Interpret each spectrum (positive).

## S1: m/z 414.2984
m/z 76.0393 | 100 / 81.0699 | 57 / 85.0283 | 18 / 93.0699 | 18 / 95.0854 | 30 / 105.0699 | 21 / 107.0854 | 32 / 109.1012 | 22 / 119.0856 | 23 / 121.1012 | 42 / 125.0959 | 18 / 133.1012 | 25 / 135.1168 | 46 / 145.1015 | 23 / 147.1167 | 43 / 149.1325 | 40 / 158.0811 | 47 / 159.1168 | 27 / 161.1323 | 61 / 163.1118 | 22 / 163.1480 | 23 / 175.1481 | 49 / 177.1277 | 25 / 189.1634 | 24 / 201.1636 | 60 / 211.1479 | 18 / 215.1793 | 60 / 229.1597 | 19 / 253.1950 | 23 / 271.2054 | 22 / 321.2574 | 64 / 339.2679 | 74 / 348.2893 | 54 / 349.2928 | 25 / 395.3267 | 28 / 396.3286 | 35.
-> The ion is C26H40NO3+. Confidence 1.00. Elutes at 302 s.
Fragment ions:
- 76.0393: C2H6NO2+
- 81.0699: C6H9+
- 85.0283: C4H5O2+
- 93.0699: C7H9+
- 95.0854: C7H11+
- 105.0699: C8H9+
- 107.0854: C8H11+
- 109.1012: C8H13+
- 119.0856: C9H11+
- 121.1012: C9H13+
- 125.0959: C8H13O+
- 133.1012: C10H13+
- 135.1168: C10H15+
- 145.1015: C11H13+
- 147.1167: C11H15+
- 149.1325: C11H17+
- 158.0811: C7H12NO3+
- 159.1168: C12H15+
- 161.1323: C12H17+
- 163.1118: C11H15O+
- 163.1480: C12H19+
- 175.1481: C13H19+
- 177.1277: C12H17O+
- 189.1634: C14H21+
- 201.1636: C15H21+
- 211.1479: C16H19+
- 215.1793: C16H23+
- 253.1950: C19H25+
- 271.2054: C19H27O+
- 321.2574: C24H33+
- 339.2679: C24H35O+
- 348.2893: C22H38NO2+

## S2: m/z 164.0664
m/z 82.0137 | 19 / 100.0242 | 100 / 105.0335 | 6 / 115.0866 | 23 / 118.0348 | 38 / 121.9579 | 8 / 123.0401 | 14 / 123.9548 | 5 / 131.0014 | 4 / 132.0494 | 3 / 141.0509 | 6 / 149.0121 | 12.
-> No annotation. Elutes at 302 s.

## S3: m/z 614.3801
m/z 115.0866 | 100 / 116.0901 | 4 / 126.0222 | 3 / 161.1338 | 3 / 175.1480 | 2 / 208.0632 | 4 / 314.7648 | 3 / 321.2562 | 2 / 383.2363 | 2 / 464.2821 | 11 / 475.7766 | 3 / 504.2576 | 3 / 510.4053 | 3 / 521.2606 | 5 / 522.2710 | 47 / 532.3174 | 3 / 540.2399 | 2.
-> No confident match or formula. Elutes at 306 s.

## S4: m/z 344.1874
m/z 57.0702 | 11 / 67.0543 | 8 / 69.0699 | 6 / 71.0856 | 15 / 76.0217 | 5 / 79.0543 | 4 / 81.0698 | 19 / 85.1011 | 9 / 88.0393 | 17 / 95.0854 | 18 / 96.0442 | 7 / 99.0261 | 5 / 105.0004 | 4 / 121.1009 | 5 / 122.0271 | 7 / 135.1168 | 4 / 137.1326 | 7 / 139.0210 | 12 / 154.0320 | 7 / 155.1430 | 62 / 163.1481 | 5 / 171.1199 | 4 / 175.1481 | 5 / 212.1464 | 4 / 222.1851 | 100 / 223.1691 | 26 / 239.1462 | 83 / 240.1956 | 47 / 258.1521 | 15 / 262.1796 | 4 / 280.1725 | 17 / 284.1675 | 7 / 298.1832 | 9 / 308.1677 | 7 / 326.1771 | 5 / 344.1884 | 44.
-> Likely formula C17H29NO4S ([M+H]+, ion C17H30NO4S+). Confidence 0.78. Elutes at 308 s.
Fragment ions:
- 57.0702: C4H9+
- 67.0543: C5H7+
- 69.0699: C5H9+
- 71.0856: C5H11+
- 76.0217: C2H6NS+
- 79.0543: C6H7+
- 81.0698: C6H9+
- 85.1011: C6H13+
- 88.0393: C3H6NO2+
- 95.0854: C7H11+
- 96.0442: C5H6NO+
- 99.0261: C5H7S+
- 105.0004: C3H5O2S+
- 121.1009: C9H13+
- 122.0271: C3H8NO2S+
- 135.1168: C10H15+
- 137.1326: C10H17+
- 139.0210: C7H7OS+
- 154.0320: C7H8NOS+
- 155.1430: C10H19O+
- 163.1481: C12H19+
- 171.1199: C10H19S+
- 175.1481: C13H19+
- 212.1464: C12H22NS+
- 222.1851: C14H24NO+
- 223.1691: C14H23O2+
- 239.1462: C14H23OS+
- 240.1956: C14H26NO2+
- 258.1521: C13H24NO2S+
- 262.1796: C16H24NO2+
- 280.1725: C16H26NOS+
- 284.1675: C15H26NO2S+
- 298.1832: C16H28NO2S+
- 308.1677: C17H26NO2S+
- 326.1771: C17H28NO3S+
- 344.1884: precursor

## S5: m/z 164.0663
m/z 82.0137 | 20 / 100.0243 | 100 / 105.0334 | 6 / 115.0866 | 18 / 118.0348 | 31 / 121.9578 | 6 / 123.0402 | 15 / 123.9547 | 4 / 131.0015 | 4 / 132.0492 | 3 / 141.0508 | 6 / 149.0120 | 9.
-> Not annotated. Elutes at 309 s.

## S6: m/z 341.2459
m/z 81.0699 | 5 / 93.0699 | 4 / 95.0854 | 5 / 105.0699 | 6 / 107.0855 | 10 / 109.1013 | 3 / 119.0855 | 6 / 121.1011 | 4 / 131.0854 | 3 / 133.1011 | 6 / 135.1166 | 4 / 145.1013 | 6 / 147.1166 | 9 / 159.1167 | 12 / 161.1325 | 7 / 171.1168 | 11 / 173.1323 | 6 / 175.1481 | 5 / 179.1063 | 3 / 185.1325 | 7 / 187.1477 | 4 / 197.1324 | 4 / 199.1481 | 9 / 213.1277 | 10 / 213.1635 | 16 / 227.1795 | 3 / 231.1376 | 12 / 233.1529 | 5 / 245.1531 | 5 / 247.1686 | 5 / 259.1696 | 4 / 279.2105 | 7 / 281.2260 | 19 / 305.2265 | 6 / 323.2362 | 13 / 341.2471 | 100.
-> The ion is C23H33O2+. Confidence 1.00. Elutes at 310 s.
Fragment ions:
- 81.0699: C6H9+
- 93.0699: C7H9+
- 95.0854: C7H11+
- 105.0699: C8H9+
- 107.0855: C8H11+
- 109.1013: C8H13+
- 119.0855: C9H11+
- 121.1011: C9H13+
- 131.0854: C10H11+
- 133.1011: C10H13+
- 135.1166: C10H15+
- 145.1013: C11H13+
- 147.1166: C11H15+
- 159.1167: C12H15+
- 161.1325: C12H17+
- 171.1168: C13H15+
- 173.1323: C13H17+
- 175.1481: C13H19+
- 179.1063: C11H15O2+
- 185.1325: C14H17+
- 187.1477: C14H19+
- 197.1324: C15H17+
- 199.1481: C15H19+
- 213.1277: C15H17O+
- 213.1635: C16H21+
- 227.1795: C17H23+
- 231.1376: C15H19O2+
- 233.1529: C15H21O2+
- 245.1531: C16H21O2+
- 247.1686: C16H23O2+
- 259.1696: C17H23O2+
- 279.2105: C21H27+
- 281.2260: C21H29+
- 305.2265: C23H29+
- 323.2362: C23H31O+
- 341.2471: precursor

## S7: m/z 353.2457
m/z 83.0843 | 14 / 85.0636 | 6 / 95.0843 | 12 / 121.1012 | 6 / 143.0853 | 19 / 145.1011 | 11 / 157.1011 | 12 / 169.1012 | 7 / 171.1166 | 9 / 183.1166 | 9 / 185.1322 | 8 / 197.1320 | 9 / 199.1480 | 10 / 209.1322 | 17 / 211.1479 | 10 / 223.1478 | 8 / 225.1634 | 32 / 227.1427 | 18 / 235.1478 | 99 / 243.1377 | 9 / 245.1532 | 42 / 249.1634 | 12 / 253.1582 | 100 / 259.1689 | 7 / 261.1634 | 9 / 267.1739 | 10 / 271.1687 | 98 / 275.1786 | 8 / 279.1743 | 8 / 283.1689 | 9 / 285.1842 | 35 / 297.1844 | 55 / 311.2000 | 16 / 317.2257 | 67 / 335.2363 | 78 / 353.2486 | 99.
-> The ion is C24H33O2+. Likely class: Steroids and steroid derivatives. Possibly formed in the source. Confidence 0.99. Elutes at 313 s.
Fragment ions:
- 121.1012: C9H13+
- 143.0853: C11H11+
- 145.1011: C11H13+
- 157.1011: C12H13+
- 169.1012: C13H13+
- 171.1166: C13H15+
- 183.1166: C14H15+
- 185.1322: C14H17+
- 197.1320: C15H17+
- 199.1480: C15H19+
- 209.1322: C16H17+
- 211.1479: C16H19+
- 223.1478: C17H19+
- 225.1634: C17H21+
- 227.1427: C16H19O+
- 235.1478: C18H19+
- 243.1377: C16H19O2+
- 245.1532: C16H21O2+
- 249.1634: C19H21+
- 253.1582: C18H21O+
- 259.1689: C17H23O2+
- 267.1739: C19H23O+
- 271.1687: C18H23O2+
- 275.1786: C21H23+
- 279.1743: C20H23O+
- 283.1689: C19H23O2+
- 285.1842: C19H25O2+
- 297.1844: C20H25O2+
- 311.2000: C21H27O2+
- 317.2257: C24H29+
- 335.2363: C24H31O+
- 353.2486: precursor

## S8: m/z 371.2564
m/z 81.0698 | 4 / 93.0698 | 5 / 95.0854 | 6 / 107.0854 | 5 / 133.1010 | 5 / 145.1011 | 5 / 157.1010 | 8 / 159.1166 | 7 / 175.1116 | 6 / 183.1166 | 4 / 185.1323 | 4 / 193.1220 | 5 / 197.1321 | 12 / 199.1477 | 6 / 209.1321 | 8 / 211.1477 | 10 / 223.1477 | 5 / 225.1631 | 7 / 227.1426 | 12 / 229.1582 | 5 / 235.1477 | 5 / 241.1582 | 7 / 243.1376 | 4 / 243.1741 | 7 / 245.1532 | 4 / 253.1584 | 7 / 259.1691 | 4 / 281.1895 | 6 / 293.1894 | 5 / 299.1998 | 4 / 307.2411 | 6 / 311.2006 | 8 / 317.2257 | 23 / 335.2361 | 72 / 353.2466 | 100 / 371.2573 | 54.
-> The ion is C24H35O3+. Confidence 1.00. Elutes at 313 s.
Fragment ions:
- 81.0698: C6H9+
- 93.0698: C7H9+
- 95.0854: C7H11+
- 107.0854: C8H11+
- 133.1010: C10H13+
- 145.1011: C11H13+
- 157.1010: C12H13+
- 159.1166: C12H15+
- 175.1116: C12H15O+
- 183.1166: C14H15+
- 185.1323: C14H17+
- 193.1220: C12H17O2+
- 197.1321: C15H17+
- 199.1477: C15H19+
- 209.1321: C16H17+
- 211.1477: C16H19+
- 223.1477: C17H19+
- 225.1631: C17H21+
- 227.1426: C16H19O+
- 229.1582: C16H21O+
- 241.1582: C17H21O+
- 243.1376: C16H19O2+
- 243.1741: C17H23O+
- 245.1532: C16H21O2+
- 253.1584: C18H21O+
- 281.1895: C20H25O+
- 293.1894: C21H25O+
- 299.1998: C20H27O2+
- 307.2411: C23H31+
- 311.2006: C21H27O2+
- 317.2257: C24H29+
- 335.2361: C24H31O+
- 353.2466: C24H33O2+
- 371.2573: precursor

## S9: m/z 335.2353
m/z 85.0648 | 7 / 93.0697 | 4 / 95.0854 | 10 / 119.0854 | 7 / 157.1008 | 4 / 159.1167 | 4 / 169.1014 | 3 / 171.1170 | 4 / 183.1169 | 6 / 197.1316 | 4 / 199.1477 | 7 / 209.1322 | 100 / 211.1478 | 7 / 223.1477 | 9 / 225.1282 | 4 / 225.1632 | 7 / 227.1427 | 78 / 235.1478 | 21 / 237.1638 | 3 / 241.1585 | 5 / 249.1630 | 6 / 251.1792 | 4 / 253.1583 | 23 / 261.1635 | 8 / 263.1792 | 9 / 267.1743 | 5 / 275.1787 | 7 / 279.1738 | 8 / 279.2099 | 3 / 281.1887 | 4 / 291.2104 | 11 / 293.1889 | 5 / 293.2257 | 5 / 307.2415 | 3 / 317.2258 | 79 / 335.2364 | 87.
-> Ion formula probably C24H31O+. Possibly formed in the source. Confidence 0.85. Elutes at 314 s.
Fragment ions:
- 85.0648: C5H9O+
- 95.0854: C7H11+
- 119.0854: C9H11+
- 183.1169: C14H15+
- 197.1316: C15H17+
- 199.1477: C15H19+
- 209.1322: C16H17+
- 211.1478: C16H19+
- 223.1477: C17H19+
- 225.1632: C17H21+
- 227.1427: C16H19O+
- 235.1478: C18H19+
- 241.1585: C17H21O+
- 249.1630: C19H21+
- 253.1583: C18H21O+
- 261.1635: C20H21+
- 263.1792: C20H23+
- 267.1743: C19H23O+
- 275.1787: C21H23+
- 279.1738: C20H23O+
- 291.2104: C22H27+
- 293.1889: C21H25O+
- 293.2257: C22H29+
- 317.2258: C24H29+
- 335.2364: precursor

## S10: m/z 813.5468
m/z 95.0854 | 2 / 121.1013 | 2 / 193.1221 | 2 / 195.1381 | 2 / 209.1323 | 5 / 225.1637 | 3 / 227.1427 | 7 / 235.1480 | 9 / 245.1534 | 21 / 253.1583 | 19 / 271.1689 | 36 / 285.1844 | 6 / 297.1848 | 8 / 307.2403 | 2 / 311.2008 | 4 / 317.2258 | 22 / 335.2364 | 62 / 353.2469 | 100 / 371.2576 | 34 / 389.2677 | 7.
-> The ion is C48H77O10+. Confidence 1.00. Elutes at 314 s.
Structure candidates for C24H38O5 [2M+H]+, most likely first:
- 0.30 3-alpha-7-beta-12-keto, CC(CCC(=O)O)C1CCC2C3C(O)CC4CC(O)CCC4(C)C3CC(=O)C12C
- 0.70 other
Fragment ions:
- 209.1323: C16H17+
- 227.1427: C16H19O+
- 235.1480: C18H19+
- 245.1534: C16H21O2+
- 253.1583: C18H21O+
- 271.1689: C18H23O2+
- 285.1844: C19H25O2+
- 297.1848: C20H25O2+
- 317.2258: C24H29+
- 335.2364: C24H31O+
- 353.2469: C24H33O2+
- 371.2576: C24H35O3+
- 389.2677: C24H37O4+

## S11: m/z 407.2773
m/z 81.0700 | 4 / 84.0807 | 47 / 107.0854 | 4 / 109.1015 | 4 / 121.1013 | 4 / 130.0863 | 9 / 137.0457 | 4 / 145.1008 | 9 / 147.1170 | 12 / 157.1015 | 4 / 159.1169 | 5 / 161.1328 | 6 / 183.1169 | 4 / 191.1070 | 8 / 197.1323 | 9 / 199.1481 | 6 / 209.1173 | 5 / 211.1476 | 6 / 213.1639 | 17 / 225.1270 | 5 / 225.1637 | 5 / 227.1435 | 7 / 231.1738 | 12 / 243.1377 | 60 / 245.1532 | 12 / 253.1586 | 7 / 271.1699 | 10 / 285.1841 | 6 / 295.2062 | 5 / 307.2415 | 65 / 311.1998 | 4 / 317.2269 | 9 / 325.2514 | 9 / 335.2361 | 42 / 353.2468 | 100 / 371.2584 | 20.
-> [M+H]+, C24H38O5, CC(CCC(=O)O)C1CCC2C3C(O)CC4CC(O)CCC4(C)C3CC(=O)C12C, 3-alpha-7-beta-12-keto [level 2]. Elutes at 315 s.
Fragment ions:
- 81.0700: C6H9+
- 107.0854: C8H11+
- 109.1015: C8H13+
- 121.1013: C9H13+
- 145.1008: C11H13+
- 147.1170: C11H15+
- 157.1015: C12H13+
- 159.1169: C12H15+
- 161.1328: C12H17+
- 183.1169: C14H15+
- 191.1070: C12H15O2+
- 197.1323: C15H17+
- 199.1481: C15H19+
- 209.1173: C12H17O3+
- 211.1476: C16H19+
- 213.1639: C16H21+
- 231.1738: C16H23O+
- 245.1532: C16H21O2+
- 295.2062: C21H27O+
- 307.2415: C23H31+
- 317.2269: C24H29+
- 325.2514: C23H33O+
- 335.2361: C24H31O+
- 353.2468: C24H33O2+
- 371.2584: C24H35O3+

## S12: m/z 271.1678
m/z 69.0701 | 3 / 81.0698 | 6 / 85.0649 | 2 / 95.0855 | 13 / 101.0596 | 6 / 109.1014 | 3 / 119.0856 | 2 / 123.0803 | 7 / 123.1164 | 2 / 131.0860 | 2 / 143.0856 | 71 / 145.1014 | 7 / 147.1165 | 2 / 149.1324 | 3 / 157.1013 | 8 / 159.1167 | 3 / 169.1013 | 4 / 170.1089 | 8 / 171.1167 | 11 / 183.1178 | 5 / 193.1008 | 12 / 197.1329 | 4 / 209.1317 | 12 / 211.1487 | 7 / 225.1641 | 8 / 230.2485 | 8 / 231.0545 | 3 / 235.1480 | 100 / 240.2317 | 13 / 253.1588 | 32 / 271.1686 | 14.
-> The ion is C18H23O2+. Confidence 0.99. May be an in-source fragment of S7. Elutes at 315 s.
Fragment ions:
- 81.0698: C6H9+
- 95.0855: C7H11+
- 101.0596: C5H9O2+
- 123.0803: C8H11O+
- 143.0856: C11H11+
- 145.1014: C11H13+
- 157.1013: C12H13+
- 171.1167: C13H15+
- 193.1008: C15H13+
- 209.1317: C16H17+
- 211.1487: C16H19+
- 225.1641: C17H21+
- 235.1480: C18H19+
- 253.1588: C18H21O+
- 271.1686: precursor

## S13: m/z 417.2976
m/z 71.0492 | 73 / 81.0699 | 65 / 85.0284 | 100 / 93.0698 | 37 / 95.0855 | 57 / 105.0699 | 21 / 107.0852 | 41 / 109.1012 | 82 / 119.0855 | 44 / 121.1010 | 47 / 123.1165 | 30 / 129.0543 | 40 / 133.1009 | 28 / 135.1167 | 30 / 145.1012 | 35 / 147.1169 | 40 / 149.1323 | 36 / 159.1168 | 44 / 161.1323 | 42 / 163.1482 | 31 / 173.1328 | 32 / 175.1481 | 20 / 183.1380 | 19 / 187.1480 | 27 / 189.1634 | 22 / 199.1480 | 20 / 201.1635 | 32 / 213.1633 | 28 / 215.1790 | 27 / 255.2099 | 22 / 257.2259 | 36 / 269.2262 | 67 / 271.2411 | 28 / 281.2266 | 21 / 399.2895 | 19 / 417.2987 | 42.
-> The ion is C26H41O4+. Confidence 0.99. Elutes at 320 s.
Fragment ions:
- 71.0492: C4H7O+
- 81.0699: C6H9+
- 85.0284: C4H5O2+
- 93.0698: C7H9+
- 95.0855: C7H11+
- 105.0699: C8H9+
- 107.0852: C8H11+
- 109.1012: C8H13+
- 119.0855: C9H11+
- 121.1010: C9H13+
- 123.1165: C9H15+
- 129.0543: C6H9O3+
- 133.1009: C10H13+
- 135.1167: C10H15+
- 145.1012: C11H13+
- 147.1169: C11H15+
- 149.1323: C11H17+
- 159.1168: C12H15+
- 161.1323: C12H17+
- 163.1482: C12H19+
- 173.1328: C13H17+
- 175.1481: C13H19+
- 183.1380: C11H19O2+
- 187.1480: C14H19+
- 189.1634: C14H21+
- 199.1480: C15H19+
- 201.1635: C15H21+
- 213.1633: C16H21+
- 215.1790: C16H23+
- 255.2099: C19H27+
- 257.2259: C19H29+
- 269.2262: C20H29+
- 271.2411: C20H31+
- 281.2266: C21H29+
- 399.2895: C26H39O3+
- 417.2987: precursor

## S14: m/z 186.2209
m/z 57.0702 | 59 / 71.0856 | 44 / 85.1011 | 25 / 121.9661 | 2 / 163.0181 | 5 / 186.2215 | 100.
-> The ion is C12H28N+. Confidence 1.00. Elutes at 323 s.
Fragment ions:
- 57.0702: C4H9+
- 71.0856: C5H11+
- 85.1011: C6H13+
- 186.2215: precursor

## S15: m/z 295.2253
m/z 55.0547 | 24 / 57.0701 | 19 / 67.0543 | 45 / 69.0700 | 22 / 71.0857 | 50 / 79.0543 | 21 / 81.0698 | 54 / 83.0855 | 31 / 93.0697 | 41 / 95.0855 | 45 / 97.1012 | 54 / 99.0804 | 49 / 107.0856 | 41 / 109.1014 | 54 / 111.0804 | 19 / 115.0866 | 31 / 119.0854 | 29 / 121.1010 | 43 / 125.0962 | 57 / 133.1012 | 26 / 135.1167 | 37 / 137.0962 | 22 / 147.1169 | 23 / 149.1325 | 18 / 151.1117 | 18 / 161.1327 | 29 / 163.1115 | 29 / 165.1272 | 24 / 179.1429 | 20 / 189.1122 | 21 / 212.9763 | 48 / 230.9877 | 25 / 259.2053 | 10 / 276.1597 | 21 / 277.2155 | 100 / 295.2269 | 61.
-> The ion is C18H31O3+. Confidence 1.00. Elutes at 324 s.
Fragment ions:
- 55.0547: C4H7+
- 57.0701: C4H9+
- 67.0543: C5H7+
- 69.0700: C5H9+
- 71.0857: C5H11+
- 79.0543: C6H7+
- 81.0698: C6H9+
- 83.0855: C6H11+
- 93.0697: C7H9+
- 95.0855: C7H11+
- 97.1012: C7H13+
- 99.0804: C6H11O+
- 107.0856: C8H11+
- 109.1014: C8H13+
- 111.0804: C7H11O+
- 119.0854: C9H11+
- 121.1010: C9H13+
- 125.0962: C8H13O+
- 133.1012: C10H13+
- 135.1167: C10H15+
- 137.0962: C9H13O+
- 147.1169: C11H15+
- 149.1325: C11H17+
- 151.1117: C10H15O+
- 161.1327: C12H17+
- 163.1115: C11H15O+
- 165.1272: C11H17O+
- 179.1429: C12H19O+
- 259.2053: C18H27O+
- 277.2155: C18H29O2+
- 295.2269: precursor

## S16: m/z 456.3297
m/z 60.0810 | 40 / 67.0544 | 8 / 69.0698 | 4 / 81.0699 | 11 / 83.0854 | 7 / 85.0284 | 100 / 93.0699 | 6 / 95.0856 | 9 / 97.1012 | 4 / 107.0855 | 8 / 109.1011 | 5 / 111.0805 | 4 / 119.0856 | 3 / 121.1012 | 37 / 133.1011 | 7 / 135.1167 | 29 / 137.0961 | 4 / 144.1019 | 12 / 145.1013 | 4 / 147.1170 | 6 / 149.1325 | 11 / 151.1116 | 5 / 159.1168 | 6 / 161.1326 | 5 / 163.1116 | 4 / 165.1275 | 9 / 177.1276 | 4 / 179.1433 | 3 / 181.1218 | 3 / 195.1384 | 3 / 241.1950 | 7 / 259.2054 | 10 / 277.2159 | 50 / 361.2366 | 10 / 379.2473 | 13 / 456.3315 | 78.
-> Fragments are those of a acylcarnitine. Mass fits CAR 18:2;O2, C25H45NO6, as [M+H]+. Elutes at 325 s.
Fragment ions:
- 60.0810: C3H10N+
- 67.0544: C5H7+
- 81.0699: C6H9+
- 83.0854: C6H11+
- 85.0284: C4H5O2+
- 93.0699: C7H9+
- 95.0856: C7H11+
- 97.1012: C7H13+
- 107.0855: C8H11+
- 109.1011: C8H13+
- 121.1012: C9H13+
- 133.1011: C10H13+
- 135.1167: C10H15+
- 144.1019: C7H14NO2+
- 147.1170: C11H15+
- 149.1325: C11H17+
- 151.1116: C10H15O+
- 159.1168: C12H15+
- 161.1326: C12H17+
- 165.1275: C11H17O+
- 241.1950: C18H25+
- 277.2159: C18H29O2+
- 361.2366: C22H33O4+
- 379.2473: C22H35O5+
- 456.3315: precursor

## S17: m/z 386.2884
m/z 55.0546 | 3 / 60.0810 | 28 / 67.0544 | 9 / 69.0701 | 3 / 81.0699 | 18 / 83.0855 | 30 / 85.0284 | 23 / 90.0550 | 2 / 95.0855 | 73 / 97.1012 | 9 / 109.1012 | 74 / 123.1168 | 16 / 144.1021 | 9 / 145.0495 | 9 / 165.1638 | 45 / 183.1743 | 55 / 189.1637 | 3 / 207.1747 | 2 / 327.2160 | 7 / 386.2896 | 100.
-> The ion is C21H40NO5+. Confidence 1.00. Elutes at 327 s.
Fragment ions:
- 55.0546: C4H7+
- 60.0810: C3H10N+
- 67.0544: C5H7+
- 69.0701: C5H9+
- 81.0699: C6H9+
- 83.0855: C6H11+
- 85.0284: C4H5O2+
- 95.0855: C7H11+
- 97.1012: C7H13+
- 109.1012: C8H13+
- 123.1168: C9H15+
- 144.1021: C7H14NO2+
- 145.0495: C6H9O4+
- 165.1638: C12H21+
- 183.1743: C12H23O+
- 327.2160: C18H31O5+
- 386.2896: precursor

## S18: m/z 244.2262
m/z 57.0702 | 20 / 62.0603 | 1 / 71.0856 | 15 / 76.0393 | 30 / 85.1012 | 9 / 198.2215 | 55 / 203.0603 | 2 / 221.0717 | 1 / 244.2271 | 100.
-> Level 2: C14H29NO2 | [M+H]+ | CCCCCCCCCCCCNCC(=O)O The spectrum does not place double bonds or branches. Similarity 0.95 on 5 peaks. Elutes at 327 s.
Fragment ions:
- 57.0702: C4H9+
- 71.0856: C5H11+
- 76.0393: C2H6NO2+
- 85.1012: C6H13+
- 198.2215: C13H28N+
- 244.2271: precursor

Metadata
Source: Ursus arctos
Mass spectrometer: Q Exactive
Preparation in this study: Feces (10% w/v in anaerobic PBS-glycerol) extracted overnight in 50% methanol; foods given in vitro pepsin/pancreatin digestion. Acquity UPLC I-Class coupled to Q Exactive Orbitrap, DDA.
Method: LC-MS/MS, Q Exactive, DDA
Extract: 50% methanol
Material: feces
Title: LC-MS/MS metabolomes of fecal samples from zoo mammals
